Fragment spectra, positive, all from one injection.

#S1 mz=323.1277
	135.044 45% (C8H7O2+ (loss of C12H12O2))
	137.059 25% (C8H9O2+ (loss of C12H10O2))
	149.059 16% (C9H9O2+ (loss of C11H10O2))
	151.075 4% (C9H11O2+ (loss of C11H8O2))
	201.091 6% (C13H13O2+ (loss of C7H6O2))
	233.096 7% (C17H13O+ (loss of C3H6O3))
	237.055 12% (C15H9O3+ (loss of C5H10O))
	254.094 4%
	265.122 8% (C18H17O2+ (loss of C2H2O2))
	267.065 25% (C16H11O4+ (loss of C4H8))
	282.089 100% (C17H14O4+•)
	292.110 4%
	293.118 5%
	308.104 10% (C19H16O4+•)
	323.128 5% (precursor)
Call: Composition C20H19O4+; not identified further. Confidence 1.00. Retention time: 11.3 min.

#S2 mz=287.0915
	135.044 100% (C8H7O2+ (loss of C8H8O3))
	198.068 5%
	201.091 5% (C13H13O2+ (loss of C3H2O3))
	229.087 11% (C14H13O3+ (loss of C2H2O2))
	257.081 6% (C15H13O4+ (loss of CH2O))
	287.092 11% (precursor)
Call: C16H15O5+; most likely C16H14O5 as [M+H]+. No structure assigned. Confidence 0.78. Retention time: 11.3 min.

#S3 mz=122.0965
	53.039 4% (C4H5+ (loss of C4H7N))
	62.929 2%
	65.039 1% (C5H5+ (loss of C3H7N))
	77.039 1% (C6H5+ (loss of C2H7N))
	79.055 21% (C6H7+ (loss of C2H5N))
	81.070 7% (C6H9+ (loss of C2H3N))
	94.065 1% (C6H8N+ (loss of C2H4))
	95.049 1%
	106.066 3% (C7H8N+ (loss of CH4))
	107.074 6% (C7H9N+•)
	122.097 100% (precursor)
Call: Composition C8H12N+; not identified further. Confidence 1.00. Retention time: 11.4 min.

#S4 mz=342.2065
	68.062 5%
	71.085 6% (C5H11+)
	103.054 23% (C8H7+)
	131.049 100% (C9H7O+)
	133.028 5% (C8H5O2+)
	133.065 5% (C9H9O+)
	135.044 11% (C8H7O2+)
	137.060 5% (C8H9O2+)
	161.060 27% (C10H9O2+ (loss of C11H19NO))
	163.075 12% (C10H11O2+ (loss of C11H17NO))
	164.079 12%
	165.055 5% (C9H9O3+ (loss of C12H19N))
	166.058 5%
Call: Composition C21H28NO3+; not identified further. Confidence 1.00. Retention time: 11.6 min.

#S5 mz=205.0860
	91.054 24% (C7H7+ (loss of C5H6O3))
	113.964 12%
	115.054 55% (C9H7+ (loss of C3H6O3))
	117.070 46% (C9H9+ (loss of C3H4O3))
	121.065 21% (C8H9O+ (loss of C4H4O2))
	130.041 47% (C9H6O+•)
	131.049 27% (C9H7O+ (loss of C3H6O2))
	143.049 15% (C10H7O+ (loss of C2H6O2))
	145.065 100% (C10H9O+ (loss of C2H4O2))
	147.081 13% (C10H11O+ (loss of C2H2O2))
	158.073 13% (C11H10O+•)
	159.044 26% (C10H7O2+ (loss of C2H6O))
	159.081 76% (C11H11O+ (loss of CH2O2))
	161.060 18% (C10H9O2+ (loss of C2H4O))
	173.060 24% (C11H9O2+ (loss of CH4O))
	173.097 13%
	174.068 66% (C11H10O2+•)
	174.104 84%
	175.040 21% (C10H7O3+ (loss of C2H6))
	176.084 21% (C11H12O2+•)
	190.063 36% (C11H10O3+•)
	190.099 20%
Call: Composition C12H13O3+; not identified further. Confidence 1.00. Retention time: 11.3 min.
Ranked candidates for C12H12O3 [M+H]+: 6,8-dimethoxynaphthalen-1-ol, COc1cc(OC)c2c(O)cccc2c1 0.18; other 0.82

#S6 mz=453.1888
	133.065 12% (C9H9O+)
	165.091 12% (C10H13O2+)
	193.086 100% (C11H13O3+ from *Oc1c(OC)cc(CC=C)cc1OC)
Call: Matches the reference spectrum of 2-(4-Allyl-2,6-dimethoxyphenoxy)-1-(3,4-dimethoxyphenyl)propyl acetate. Formula C24H30O7, ion [M+Na]+, structure C=CCc1cc(OC)c(OC(C)C(OC(C)=O)c2ccc(OC)c(OC)c2)c(OC)c1. Retention time: 11.4 min.

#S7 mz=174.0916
	55.018 8% (C3H3O+ (loss of C8H9N))
	55.934 8%
	56.935 4%
	79.054 35% (C6H7+ (loss of C5H5NO))
	91.054 7% (C7H7+ (loss of C4H5NO))
	95.049 14% (C6H7O+ (loss of C5H5N))
	103.054 19% (C8H7+ (loss of C3H5NO))
	105.033 5% (C7H5O+ (loss of C4H7N))
	105.070 100% (C8H9+ (loss of C3H3NO))
	118.065 22% (C8H8N+ (loss of C3H4O))
	132.081 15% (C9H10N+ (loss of C2H2O))
	133.065 17% (C9H9O+ (loss of C2H3N))
	146.060 62% (C9H8NO+ (loss of C2H4))
	164.071 5%
	174.092 6% (precursor)
Call: C11H12NO+; most likely C11H11NO as [M+H]+. No structure assigned. Confidence 0.78. Retention time: 11.4 min.

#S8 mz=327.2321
	91.054 20% (C7H7+)
	93.070 25% (C7H9+)
	95.049 26% (C6H7O+)
	95.085 17% (C7H11+)
	103.054 37% (C8H7+)
	105.070 20% (C8H9+)
	107.049 20% (C7H7O+)
	107.086 13% (C8H11+)
	119.086 22% (C9H11+)
	128.062 15% (C10H8+•)
	131.049 42% (C9H7O+ (loss of C13H24O))
	133.101 14% (C10H13+ (loss of C12H18O2))
	137.060 100% (C8H9O2+ (loss of C14H22))
	143.086 65% (C11H11+ (loss of C11H20O2))
	145.065 18% (C10H9O+ (loss of C12H22O))
	145.101 14% (C11H13+ (loss of C11H18O2))
	151.076 42% (C9H11O2+ (loss of C13H20))
	163.076 28% (C10H11O2+ (loss of C12H20))
	171.081 47% (C12H11O+ (loss of C10H20O))
	177.091 15% (C11H13O2+ (loss of C11H18))
	188.083 68% (C12H12O2+•)
	203.107 21% (C13H15O2+ (loss of C9H16))
Call: Best ion formula, uncertain: C22H31O2+. Confidence 0.69. Retention time: 11.5 min.

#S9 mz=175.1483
	91.054 6% (C7H7+ (loss of C6H12))
	92.903 11%
	105.070 12% (C8H9+ (loss of C5H10))
	119.086 12% (C9H11+ (loss of C4H8))
	133.101 100% (C10H13+ (loss of C3H6))
Call: Composition C13H19+; not identified further. Confidence 0.99. Retention time: 11.6 min.

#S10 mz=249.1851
	57.070 100% (C4H9+ (loss of C12H16O2))
	137.060 30% (C8H9O2+ (loss of C8H16))
	193.122 39% (C12H17O2+ (loss of C4H8))
	249.185 4% (precursor)
Call: Composition C16H25O2+; not identified further. Confidence 1.00. Retention time: 11.7 min.

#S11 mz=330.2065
	67.054 6% (C5H7+)
	74.096 6% (C4H12N+)
	109.101 5% (C8H13+)
	131.049 10% (C9H7O+ (loss of C11H21NO2))
	135.044 100% (C8H7O2+ (loss of C12H21NO))
	161.060 19% (C10H9O2+ (loss of C10H19NO))
	187.075 4% (C12H11O2+ (loss of C8H17NO))
	199.112 10% (C14H15O+ (loss of C6H13NO2))
	229.122 26% (C15H17O2+ (loss of C5H11NO))
Call: Composition C20H28NO3+; not identified further. Confidence 1.00. Retention time: 11.3 min.

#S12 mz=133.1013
	55.054 9% (C4H7+ (loss of C6H6))
	79.054 27% (C6H7+ (loss of C4H6))
	91.054 67% (C7H7+ (loss of C3H6))
	93.070 10% (C7H9+ (loss of C3H4))
	95.049 14%
	98.007 7%
	103.054 12% (C8H7+ (loss of C2H6))
	105.070 100% (C8H9+ (loss of C2H4))
	115.054 14%
	117.070 18% (C9H9+ (loss of CH4))
	117.959 16%
	118.077 11% (C9H10+•)
	118.960 7%
	131.085 8%
	133.101 31% (precursor)
Call: Composition C10H13+; not identified further. Confidence 1.00. Retention time: 11.7 min.

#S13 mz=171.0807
	53.939 16%
	55.054 40% (C4H7+ (loss of C8H4O))
	56.058 7%
	57.070 6%
	72.045 56%
	78.997 6%
	83.086 9%
	88.953 4%
	89.071 11%
	91.055 5% (C7H7+ (loss of C5H4O))
	100.112 7%
	115.055 14% (C9H7+ (loss of C3H4O))
	128.063 100% (C10H8+•)
	141.070 4% (C11H9+ (loss of CH2O))
	143.087 20%
	145.066 11%
Call: Composition C12H11O+; not identified further. Possibly formed in the source. Confidence 0.97. Retention time: 11.3 min.

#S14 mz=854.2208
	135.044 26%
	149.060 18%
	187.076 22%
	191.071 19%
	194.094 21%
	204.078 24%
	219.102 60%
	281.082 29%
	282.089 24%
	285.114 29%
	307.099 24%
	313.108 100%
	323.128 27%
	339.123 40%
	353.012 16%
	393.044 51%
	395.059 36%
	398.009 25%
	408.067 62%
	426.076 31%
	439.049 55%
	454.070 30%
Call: Unknown. Retention time: 11.3 min.

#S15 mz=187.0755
	55.934 4%
	59.930 7%
	60.938 5%
	77.941 8%
	91.054 5% (C7H7+ (loss of C5H4O2))
	100.957 22%
	101.965 6%
	118.967 17%
	119.975 8%
	128.062 10%
	129.070 100% (C10H9+ (loss of C2H2O2))
	157.065 8% (C11H9O+ (loss of CH2O))
	159.080 5% (C11H11O+ (loss of CO))
Call: Composition C12H11O2+; not identified further. Confidence 0.98. Retention time: 11.3 min.

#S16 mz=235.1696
	57.070 100% (C4H9+ (loss of C11H14O2))
	123.044 5% (C7H7O2+ (loss of C8H16))
	151.075 11% (C9H11O2+ (loss of C6H12))
	179.107 27% (C11H15O2+ (loss of C4H8))
	235.170 10% (precursor)
Call: Composition C15H23O2+; not identified further. Confidence 1.00. Retention time: 11.7 min.

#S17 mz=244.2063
	55.054 26% (C4H7+ (loss of C13H19N))
	67.054 59% (C5H7+ (loss of C12H19N))
	79.054 31% (C6H7+ (loss of C11H19N))
	81.070 96% (C6H9+ (loss of C11H17N))
	91.054 37% (C7H7+ (loss of C10H19N))
	93.070 78% (C7H9+ (loss of C10H17N))
	95.085 95% (C7H11+ (loss of C10H15N))
	105.070 100% (C8H9+ (loss of C9H17N))
	107.073 29%
	107.085 72% (C8H11+ (loss of C9H15N))
	108.081 51% (C7H10N+ (loss of C10H16))
	109.101 61% (C8H13+ (loss of C9H13N))
	119.085 68% (C9H11+ (loss of C8H15N))
	121.101 26% (C9H13+ (loss of C8H13N))
	133.101 28% (C10H13+ (loss of C7H13N))
	145.101 52% (C11H13+ (loss of C6H13N))
	147.117 34% (C11H15+ (loss of C6H11N))
	157.101 29% (C12H13+ (loss of C5H13N))
	171.117 88% (C13H15+ (loss of C4H11N))
	187.148 44% (C14H19+ (loss of C3H7N))
	227.180 26%
	244.207 71% (precursor)
Call: Composition C17H26N+; not identified further. Confidence 0.99. Retention time: 11.5 min.

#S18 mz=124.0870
	55.054 6% (C4H7+ (loss of C2H3N3))
	59.999 6%
	79.054 8%
	81.069 9%
	82.073 11%
	83.060 31% (C4H7N2+ (loss of C2H3N))
	96.045 9%
	124.087 100% (precursor)
Call: Composition C6H10N3+; not identified further. Confidence 0.97. Retention time: 11.7 min.

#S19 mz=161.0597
	90.046 4%
	91.054 10% (C7H7+ (loss of C3H2O2))
	95.049 9% (C6H7O+ (loss of C4H2O))
	103.054 100% (C8H7+ (loss of C2H2O2))
	105.033 4% (C7H5O+ (loss of C3H4O))
	115.054 11% (C9H7+ (loss of CH2O2))
	118.041 9%
	131.049 13% (C9H7O+ (loss of CH2O))
	133.065 4% (C9H9O+ (loss of CO))
Call: Composition C10H9O2+; not identified further. Confidence 1.00. Retention time: 11.2 min.

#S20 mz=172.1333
	55.054 21% (C4H7+ (loss of C5H11NO2))
	67.054 100% (C5H7+ (loss of C4H11NO2))
	71.929 6%
	81.070 15% (C6H9+ (loss of C3H9NO2))
	95.085 5% (C7H11+ (loss of C2H7NO2))
	107.950 5%
	109.101 19% (C8H13+ (loss of CH5NO2))
Call: Composition C9H18NO2+; not identified further. Confidence 0.99. Retention time: 11.6 min.

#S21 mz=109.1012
	53.038 5% (C4H5+ (loss of C4H8))
	55.054 29% (C4H7+ (loss of C4H6))
	65.038 10% (C5H5+ (loss of C3H8))
	67.054 100% (C5H7+ (loss of C3H6))
	69.070 11% (C5H9+ (loss of C3H4))
	70.942 5%
	79.054 21% (C6H7+ (loss of C2H6))
	81.070 29% (C6H9+ (loss of C2H4))
	109.101 9% (precursor)
Call: Composition C8H13+; not identified further. Confidence 1.00. Possibly an in-source product of S20. Retention time: 11.7 min.

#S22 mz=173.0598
	91.054 11% (C7H7+ (loss of C4H2O2))
	92.904 11%
	115.054 29% (C9H7+ (loss of C2H2O2))
	117.070 100% (C9H9+ (loss of C2O2))
	145.065 44% (C10H9O+ (loss of CO))
Call: Composition C11H9O2+; not identified further. Confidence 1.00. Retention time: 11.3 min.

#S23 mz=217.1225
	142.078 12% (C11H10+•)
	143.085 9% (C11H11+ (loss of C3H6O2))
	157.101 6% (C12H13+ (loss of C2H4O2))
	159.080 22% (C11H11O+ (loss of C3H6O))
	171.080 12% (C12H11O+ (loss of C2H6O))
	172.088 5%
	173.096 8% (C12H13O+ (loss of C2H4O))
	186.104 41% (C13H14O+•)
	187.076 39% (C12H11O2+ (loss of C2H6))
	202.099 100% (C13H14O2+•)
	217.123 12% (precursor)
Call: Composition C14H17O2+; not identified further. Possibly formed in the source. Confidence 1.00. Retention time: 11.7 min.

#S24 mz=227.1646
	55.054 51% (C4H7+ (loss of C9H16O3))
	57.070 23% (C4H9+ (loss of C9H14O3))
	67.054 9% (C5H7+ (loss of C8H16O3))
	69.070 4% (C5H9+ (loss of C8H14O3))
	79.054 7% (C6H7+ (loss of C7H16O3))
	81.070 10% (C6H9+ (loss of C7H14O3))
	83.049 15% (C5H7O+ (loss of C8H16O2))
	91.054 7% (C7H7+ (loss of C6H16O3))
	93.070 23% (C7H9+ (loss of C6H14O3))
	95.085 19% (C7H11+ (loss of C6H12O3))
	97.065 10% (C6H9O+ (loss of C7H14O2))
	105.070 6% (C8H9+ (loss of C5H14O3))
	107.085 31% (C8H11+ (loss of C5H12O3))
	109.065 5% (C7H9O+ (loss of C6H14O2))
	111.044 100% (C6H7O2+ (loss of C7H16O))
	111.080 7% (C7H11O+ (loss of C6H12O2))
	125.060 48% (C7H9O2+ (loss of C6H14O))
	135.080 18%
	135.117 17% (C10H15+ (loss of C3H8O3))
	145.101 12% (C11H13+ (loss of C2H10O3))
	163.112 6% (C11H15O+ (loss of C2H8O2))
	181.122 7% (C11H17O2+ (loss of C2H6O))
Call: C13H23O3+; most likely C13H22O3 as [M+H]+. No structure assigned. Confidence 0.97. Retention time: 11.4 min.

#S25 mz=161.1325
	55.054 9% (C4H7+ (loss of C8H10))
	69.070 6% (C5H9+ (loss of C7H8))
	78.930 17%
	79.054 15% (C6H7+ (loss of C6H10))
	81.070 20% (C6H9+ (loss of C6H8))
	91.054 27% (C7H7+ (loss of C5H10))
	93.070 7% (C7H9+ (loss of C5H8))
	95.049 5%
	96.941 8%
	103.054 7% (C8H7+ (loss of C4H10))
	105.070 81% (C8H9+ (loss of C4H8))
	117.070 7% (C9H9+ (loss of C3H8))
	119.085 100% (C9H11+ (loss of C3H6))
	131.085 4% (C10H11+ (loss of C2H6))
	133.101 13% (C10H13+ (loss of C2H4))
	146.084 6%
	161.133 4% (precursor)
Call: Composition C12H17+; not identified further. Confidence 0.99. Retention time: 11.5 min.

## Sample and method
Species: Piper
Mass spectrometer: Orbitrap ID-X
Preparation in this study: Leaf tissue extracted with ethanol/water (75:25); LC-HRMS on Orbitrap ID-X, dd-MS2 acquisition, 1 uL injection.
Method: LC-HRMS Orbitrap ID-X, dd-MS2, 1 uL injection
Material: leaf
Extract: ethanol/water 75:25
Project: Piper Plants LC-HRMS Screening
